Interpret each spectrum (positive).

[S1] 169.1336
VERY STRONG (over 70%): 100.075 [C5H10NO+ (C4H7N lost)]
STRONG (30 to 70%): 169.132 [precursor]
WEAK (up to 10%): 84.080	109.028	109.039	109.064	111.043	123.055	123.080	123.116	125.059	125.071	141.054	141.069	141.090	145.997	146.029	151.075
ID: Composition C9H17N2O+; not identified further. Estimated probability 0.99. Retention time: 0.8 min.

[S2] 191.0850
VERY STRONG (over 70%): 114.054 [C5H8NO2+ (C2H7NS lost)]	191.084 [precursor]
STRONG (30 to 70%): 120.047 [C4H10NOS+ (C3H5NO lost)]	149.074 [C5H13N2OS+ (C2H2O lost)]
MEDIUM (10 to 30%): 103.021 [C4H7OS+ (C3H8N2O lost)]	174.058 [C7H12NO2S+ (NH3 lost)]
WEAK (up to 10%): 72.044 [C3H6NO+]	78.037 [C2H8NS+]	102.037 [C4H8NS+ (C3H7NO2 lost)]	131.063 [C5H11N2S+ (C2H4O2 lost)]	131.085	132.047 [C5H10NOS+ (C2H5NO lost)]	145.100	162.058 [C6H12NO2S+ (CH3N lost)]	163.074	163.111	173.073	173.095
ID: Likely formula C7H14N2O2S ([M+H]+, ion C7H15N2O2S+). Likely class: Carboxylic acids and derivatives. Estimated probability 0.90. Retention time: 1.0 min.
Possible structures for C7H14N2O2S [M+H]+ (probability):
- S-[2-(3-aminopropanoylamino)ethyl] ethanethioate, CC(=O)SCCNC(=O)CCN (38%)
- CC(=O)NCCC(=O)SCCN (in silico) (4%)
- not listed (58%)

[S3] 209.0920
VERY STRONG (over 70%): 209.093 [precursor]
STRONG (30 to 70%): 103.075	191.081 [C10H11N2O2+ (H2O lost)]	192.065 [C10H10NO3+ (NH3 lost)]
MEDIUM (10 to 30%): 59.049 [C3H7O+]	89.059 [C4H9O2+]	94.064 [C6H8N+]	133.086	135.116	136.075 [C8H10NO+ (C2H3NO2 lost)]	146.059 [C9H8NO+ (CH5NO2 lost)]	149.060 [C9H9O2+ (CH4N2O lost)]	149.096	149.132	150.054 [C8H8NO2+ (C2H5NO lost)]	163.086 [C9H11N2O+ (CH2O2 lost)]	163.111	167.070 [C9H11O3+ (CH2N2 lost)]	174.054 [C10H8NO2+ (H2O + NH3 lost)]	191.104	191.141
WEAK (up to 10%): 177.053
ID: Likely formula C10H12N2O3 ([M+H]+, ion C10H13N2O3+). Estimated probability 0.77. Retention time: 1.4 min.
Possible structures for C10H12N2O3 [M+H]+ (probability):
- Kynurenine, Nc1ccccc1C(=O)CC(N)C(=O)O (25%)
- not listed (75%)

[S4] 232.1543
VERY STRONG (over 70%): 232.153 [precursor]
STRONG (30 to 70%): 85.028 [C4H5O2+]	173.080 [C8H13O4+ (C3H9N lost)]
WEAK (up to 10%): 60.080 [C3H10N+]	86.031	94.064	99.043	129.090	144.101 [C7H14NO2+ (C4H8O2 lost)]	174.084	188.118
ID: C11H21NO4, seen as [M+H]+: CAR 4:0. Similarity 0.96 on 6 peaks. Retention time: 1.8 min.

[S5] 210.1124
VERY STRONG (over 70%): 115.075 [C6H11O2+ (C5H5NO lost)]	210.111 [precursor]
WEAK (up to 10%): 55.054	73.064 [C4H9O+]	83.049	96.043	101.059	110.060	121.028	150.054	151.086	164.070	164.105	182.080	192.064	192.100 [C11H14NO2+ (H2O lost)]
ID: Composition C11H16NO3+; not identified further. Estimated probability 1.00. Retention time: 2.0 min.

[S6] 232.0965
VERY STRONG (over 70%): 232.096 [precursor]
STRONG (30 to 70%): 144.080 [C10H10N+ (C3H4O3 lost)]	172.075 [C11H10NO+ (C2H4O2 lost)]	214.085 [C13H12NO2+ (H2O lost)]
MEDIUM (10 to 30%): 196.075 [C13H10NO+ (2 H2O lost)]
WEAK (up to 10%): 81.033 [C5H5O+]	158.096	159.099	160.075 [C10H10NO+ (C3H4O2 lost)]	162.091	168.080 [C12H10N+ (CH2O2 + H2O lost)]	170.096 [C12H12N+ (CH2O3 lost)]	184.075	186.090 [C12H12NO+ (CH2O2 lost)]	188.070 [C11H10NO2+ (C2H4O lost)]	188.106	189.074	190.085 [C11H12NO2+ (C2H2O lost)]	202.086 [C12H12NO2+ (CH2O lost)]	204.064	214.049	215.089
ID: Composition C13H14NO3+; not identified further. Estimated probability 0.99. Retention time: 2.4 min.

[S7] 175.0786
VERY STRONG (over 70%): 69.069 [C5H9+]	115.075 [C6H11O2+ (C2H4S lost)]
MEDIUM (10 to 30%): 61.010 [C2H5S+]	73.064 [C4H9O+]	97.064 [C6H9O+ (C2H6OS lost)]
WEAK (up to 10%): 67.054	73.028	87.026 [C4H7S+ (C4H8O2 lost)]	101.041	119.085	129.036	133.100	144.080	147.043	147.080	147.116	157.101	169.064
ID: Composition C8H15O2S+; not identified further. Estimated probability 0.94. Retention time: 2.9 min.

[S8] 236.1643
VERY STRONG (over 70%): 236.164 [precursor]
MEDIUM (10 to 30%): 91.054 [C7H7+]	101.059 [C5H9O2+]	144.101 [C7H14NO2+ (C7H8 lost)]
WEAK (up to 10%): 92.057	102.062	115.075	136.112	145.105	204.101	218.080	218.117
ID: Composition C14H22NO2+; not identified further. Estimated probability 0.99. Retention time: 3.1 min.
Possible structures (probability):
- benzyl-(4-methoxy-4-oxobutyl)-dimethylazanium, COC(=O)CCC[N+](C)(C)Cc1ccccc1 as [M]+ (24%)
- 5-(1-phenylpropan-2-ylamino)pentanoic acid, CC(Cc1ccccc1)NCCCCC(=O)O as [M+H]+ (5%)
- not listed (71%)

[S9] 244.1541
VERY STRONG (over 70%): 244.153 [precursor]
STRONG (30 to 70%): 198.148 [C11H20NO2+ (CH2O2 lost)]
MEDIUM (10 to 30%): 96.044 [C5H6NO+]	131.049 [C9H7O+]
WEAK (up to 10%): 86.096 [C5H12N+]	103.054 [C8H7+]	107.049 [C7H7O+]	132.052	149.059 [C9H9O2+ (C3H13NO2 lost)]	156.010	158.059	166.122 [C10H16NO+ (C2H6O3 lost)]	167.027	167.125	174.021	185.037	194.117 [C11H16NO2+ (CH6O2 lost)]	199.086	199.152	203.081	212.126	227.048
ID: Composition C12H22NO4+; not identified further. Likely class: Carboxylic acids and derivatives. Estimated probability 1.00. Retention time: 3.1 min.

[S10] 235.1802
VERY STRONG (over 70%): 86.096 [C5H12N+]
STRONG (30 to 70%): 235.179 [precursor]
WEAK (up to 10%): 87.099	115.075	218.153
ID: Likely formula C14H22N2O ([M+H]+, ion C14H23N2O+). Estimated probability 0.99. Retention time: 3.5 min.

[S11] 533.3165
VERY STRONG (over 70%): 89.059 [C4H9O2+]	133.085 [C6H13O3+]
MEDIUM (10 to 30%): 87.043 [C4H7O2+]	101.059 [C5H9O2+]	145.085 [C7H13O3+]	177.111 [C8H17O4+]
WEAK (up to 10%): 74.096	90.062	99.044	107.070 [C4H11O3+]	130.086	131.070	134.089	151.097	171.101	195.123	225.074	239.148	319.082	320.083	386.214	474.144
ID: Likely formula C23H48O13 ([M+H]+, ion C23H49O13+). Estimated probability 0.97. Retention time: 3.6 min.

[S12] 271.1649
VERY STRONG (over 70%): 130.049 [C5H8NO3+]	147.076 [C5H11N2O3+]
STRONG (30 to 70%): 125.095 [C8H13O+]	129.065 [C5H9N2O2+]	271.168
MEDIUM (10 to 30%): 85.028 [C4H5O2+]	97.100 [C7H13+]	101.070 [C4H9N2O+]	142.122 [C8H16NO+]	144.065 [C6H10NO3+]	213.112 [C11H17O4+ (C2H6N2 lost)]	254.137 [C13H20NO4+ (NH3 lost)]
WEAK (up to 10%): 83.060 [C4H7N2+]	83.085 [C6H11+]	84.044 [C4H6NO+]	99.043 [C5H7O2+]	131.053	148.080	225.159 [C12H21N2O2+ (CH2O2 lost)]	244.096	253.097	253.153 [C13H21N2O3+ (H2O lost)]
ID: Composition C13H23N2O4+; not identified further. Likely class: Carboxylic acids and derivatives. Estimated probability 1.00. Retention time: 4.6 min.

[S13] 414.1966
VERY STRONG (over 70%): 117.054 [C5H9O3+]
STRONG (30 to 70%): 99.043 [C5H7O2+]
MEDIUM (10 to 30%): 87.043 [C4H7O2+]	129.054 [C6H9O3+]	131.070 [C6H11O3+]
WEAK (up to 10%): 59.049	71.049	161.080 [C7H13O4+]	175.096	219.085	221.106	366.178
ID: Likely formula C16H28O11 ([M+NH4]+, ion C16H32NO11+). Estimated probability 0.85. Retention time: 4.9 min.

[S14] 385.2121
VERY STRONG (over 70%): 237.159 [C13H21N2O2+]
STRONG (30 to 70%): 220.132 [C13H18NO2+]
MEDIUM (10 to 30%): 311.145	353.154
WEAK (up to 10%): 62.919	72.080 [C4H10N+]	97.063	115.075	121.064	141.065 [C6H9N2O2+]	149.059 [C9H9O2+]	171.075	189.088	191.953	215.985	219.148 [C13H19N2O+]	299.145	325.117	335.159	353.109	354.654	367.192
ID: Composition C22H29N2O4+; not identified further. Estimated probability 1.00. Retention time: 5.0 min.

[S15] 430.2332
VERY STRONG (over 70%): 287.138 [C16H19N2O3+]
STRONG (30 to 70%): 430.231 [precursor]
WEAK (up to 10%): 84.080	101.059	126.091	182.180	194.117 [C11H16NO2+]	196.096	255.111	288.122 [C16H18NO4+]	291.133	305.148	412.221 [C23H30N3O4+ (H2O lost)]	413.205
ID: Composition C23H32N3O5+; not identified further. Estimated probability 1.00. Retention time: 5.0 min.

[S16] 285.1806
VERY STRONG (over 70%): 144.065 [C6H10NO3+]
MEDIUM (10 to 30%): 125.096 [C8H13O+]	142.122 [C8H16NO+]	143.081 [C6H11N2O2+]	161.092 [C6H13N2O3+]	285.179 [precursor]
WEAK (up to 10%): 83.060	84.044	85.028	97.101 [C7H13+]	116.070	126.099	143.126	145.068	162.096	208.132	225.159	226.180	227.127	253.154	268.153 [C14H22NO4+ (NH3 lost)]	269.157
ID: Likely formula C14H24N2O4 ([M+H]+, ion C14H25N2O4+). Likely class: Carboxylic acids and derivatives. Estimated probability 0.81. Retention time: 5.4 min.
Possible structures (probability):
- CCCCCC=CC(=O)NC(CCC(N)=O)C(=O)OC as [M+H]+ (in silico) (15%)
- CCCCCC(O)CC(=O)NC(CCC(N)=O)C(=O)OC as [M+H-H2O]+ (in silico) (5%)
- not listed (80%)

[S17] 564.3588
VERY STRONG (over 70%): 143.070 [C7H11O3+]
STRONG (30 to 70%): 89.059 [C4H9O2+]	99.043 [C5H7O2+]	133.085 [C6H13O3+]
MEDIUM (10 to 30%): 71.049 [C4H7O+]	73.028 [C3H5O2+]	87.043 [C4H7O2+]	101.059 [C5H9O2+]	103.074 [C5H11O2+]	113.059 [C6H9O2+]	125.059 [C7H9O2+]
WEAK (up to 10%): 59.049 [C3H7O+]	73.064 [C4H9O+]	131.070 [C6H11O3+]	145.085 [C7H13O3+]	155.069 [C8H11O3+]	175.096 [C8H15O4+]	177.112 [C8H17O4+]	231.123	275.149	436.252	451.249
ID: Likely formula C24H50O13 ([M+NH4]+, ion C24H54NO13+). Likely class: Organooxygen compounds. Estimated probability 0.94. Retention time: 5.4 min.
Possible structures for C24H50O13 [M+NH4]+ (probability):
- dodecaethylene glycol, OCCOCCOCCOCCOCCOCCOCCOCCOCCOCCOCCOCCO (20%)
- not listed (80%)

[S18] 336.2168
VERY STRONG (over 70%): 336.217 [precursor]
WEAK (up to 10%): 85.028 [C4H5O2+]	87.043 [C4H7O2+]	115.075 [C6H11O2+]	147.116 [C11H15+]	157.049 [C7H9O4+]	175.111 [C12H15O+]	222.184 [C14H24NO+]	250.179 [C15H24NO2+ (C4H6O2 lost)]	251.113 [C13H17NO4+•]	277.142 [C16H21O4+ (C3H9N lost)]	303.023	304.188 [C18H26NO3+ (CH4O lost)]
ID: Composition C19H30NO4+; not identified further. Estimated probability 1.00. Retention time: 6.8 min.

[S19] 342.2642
VERY STRONG (over 70%): 342.264 [precursor]
MEDIUM (10 to 30%): 123.116 [C9H15+]
WEAK (up to 10%): 58.065 [C3H8N+]	70.065 [C4H8N+]	84.081 [C5H10N+]	98.889	99.043 [C5H7O2+]	101.059 [C5H9O2+]	115.076	119.892	140.143 [C9H18N+]	156.102 [C8H14NO2+]	203.128	211.064	224.163 [C13H22NO2+]	227.126 [C12H19O4+]	268.154	268.191	292.227	306.241 [C19H32NO2+ (2 H2O lost)]	310.143	324.251 [C19H34NO3+ (H2O lost)]
ID: Composition C19H36NO4+; not identified further. Likely class: Fatty Acyls. Estimated probability 1.00. Retention time: 7.0 min.

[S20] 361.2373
VERY STRONG (over 70%): 269.189 [C19H25O+ (C3H8O3 lost)]	343.225 [C22H31O3+ (H2O lost)]
STRONG (30 to 70%): 297.220 [C21H29O+ (CH2O2 + H2O lost)]	325.216
MEDIUM (10 to 30%): 97.064 [C6H9O+]	109.064 [C7H9O+]	251.179	259.005	307.204 [C22H27O+ (3 H2O lost)]	315.229
WEAK (up to 10%): 173.131 [C13H17+]	229.159	247.168 [C16H23O2+]	267.174 [C19H23O+ (C3H10O3 lost)]	287.136	329.182
ID: Likely formula C22H32O4 ([M+H]+, ion C22H33O4+). Likely class: Steroids and steroid derivatives. Estimated probability 0.98. Retention time: 7.1 min.
Possible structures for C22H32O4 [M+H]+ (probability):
- 9alpha-hydroxy-3-oxo-23,24-bisnorchol-4-en-22-oate, CC(C(=O)O)C1CCC2C3CCC4=CC(=O)CCC4(C)C3(O)CCC12C (10%)
- CC(C(=O)O)C1CC2=CC(=O)CCC2(C)C2CCC3(C)C(O)CCC3C12 (3%)
- not listed (87%)

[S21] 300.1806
VERY STRONG (over 70%): 176.091 [C7H14NO4+]
STRONG (30 to 70%): 144.065 [C6H10NO3+]	268.201
MEDIUM (10 to 30%): 116.070 [C5H10NO2+]	125.096 [C8H13O+]	158.081 [C7H12NO3+]	240.159 [C13H22NO3+ (C2H4O2 lost)]
WEAK (up to 10%): 83.084	84.044	97.101 [C7H13+]	98.059 [C5H8NO+]	99.044	107.084	112.074	142.049	159.065 [C7H11O4+]	200.164	208.133	215.071	268.155	288.001	298.077
ID: Composition C15H26NO5+; not identified further. Likely class: Carboxylic acids and derivatives. Estimated probability 0.99. Retention time: 7.3 min.

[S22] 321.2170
VERY STRONG (over 70%): 196.133 [C11H18NO2+]
MEDIUM (10 to 30%): 321.220
WEAK (up to 10%): 122.096 [C8H12N+]	126.091	164.106	247.180 [C15H23N2O+ (C3H6O2 lost)]
ID: Likely formula C18H28N2O3 ([M+H]+, ion C18H29N2O3+). Estimated probability 0.86. Retention time: 7.5 min.

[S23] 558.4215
VERY STRONG (over 70%): 131.070 [C6H11O3+]
STRONG (30 to 70%): 59.049 [C3H7O+]	73.064 [C4H9O+]	117.090 [C6H13O2+]	145.085 [C7H13O3+]	373.175
MEDIUM (10 to 30%): 117.053 [C5H9O3+]	175.132 [C9H19O3+]	433.184
WEAK (up to 10%): 81.069 [C6H9+]	101.059 [C5H9O2+]	115.075 [C6H11O2+]	135.115	152.898	175.095 [C8H15O4+]	194.117 [C11H16NO2+]	228.227	328.811	369.141	385.736	388.131	390.331
ID: Likely formula C27H56O10 ([M+NH4]+, ion C27H60NO10+). Likely class: Organooxygen compounds. Estimated probability 0.91. Retention time: 7.7 min.
Possible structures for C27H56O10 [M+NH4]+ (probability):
- PPG (9), CC(O)COC(C)COC(C)COC(C)COC(C)COC(C)COC(C)COC(C)COC(C)CO (18%)
- not listed (82%)

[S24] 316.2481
VERY STRONG (over 70%): 99.043 [C5H7O2+]
MEDIUM (10 to 30%): 257.174 [C14H25O4+ (C3H9N lost)]	316.249 [precursor]
WEAK (up to 10%): 85.027	135.919	181.932	243.073	273.112	284.199	288.174	298.272
ID: Composition C17H34NO4+; not identified further. Estimated probability 1.00. Retention time: 7.9 min.

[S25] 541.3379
VERY STRONG (over 70%): 342.216 [C20H28N3O2+]	416.252 [C23H34N3O4+]
STRONG (30 to 70%): 384.227 [C22H30N3O3+]	402.237 [C22H32N3O4+]
MEDIUM (10 to 30%): 370.211 [C21H28N3O3+]	467.300 [C27H39N4O3+ (C3H6O2 lost)]	541.341 [precursor]
WEAK (up to 10%): 150.091 [C9H12NO+]	180.101	194.117	259.143	291.170	305.185	328.200 [C19H26N3O2+]	356.140	356.232	366.215	454.268 [C26H36N3O4+ (C4H9NO lost)]	468.283	509.308	524.311	527.995
ID: Likely formula C30H44N4O5 ([M+H]+, ion C30H45N4O5+). Estimated probability 0.90. Retention time: 8.2 min.

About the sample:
Source given for the study: environmental samples
Mass spectrometer: LTQ Orbitrap Elite
Material: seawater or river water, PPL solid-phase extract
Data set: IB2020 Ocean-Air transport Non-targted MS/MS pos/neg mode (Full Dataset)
